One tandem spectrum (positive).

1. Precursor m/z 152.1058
79.053/45 = C6H7+ loss of C3H7NO
90.977/38
103.057/52
121.064/999 = C8H9O+ loss of CH5N
130.009/72
134.937/83
152.107/739 = precursor
ID: The ion is C9H14NO+. RT = 36 s

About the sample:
Species: Citrus sinensis
MS platform: maXis 4G
Preparation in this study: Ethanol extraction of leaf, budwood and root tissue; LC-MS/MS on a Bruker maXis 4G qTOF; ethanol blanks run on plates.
Material: Roots
Strain: Valencia scion
Setting: orchard grove
Extract: ethanol
Disease rating: 5
Genotype: rootstock Swingle
Dataset: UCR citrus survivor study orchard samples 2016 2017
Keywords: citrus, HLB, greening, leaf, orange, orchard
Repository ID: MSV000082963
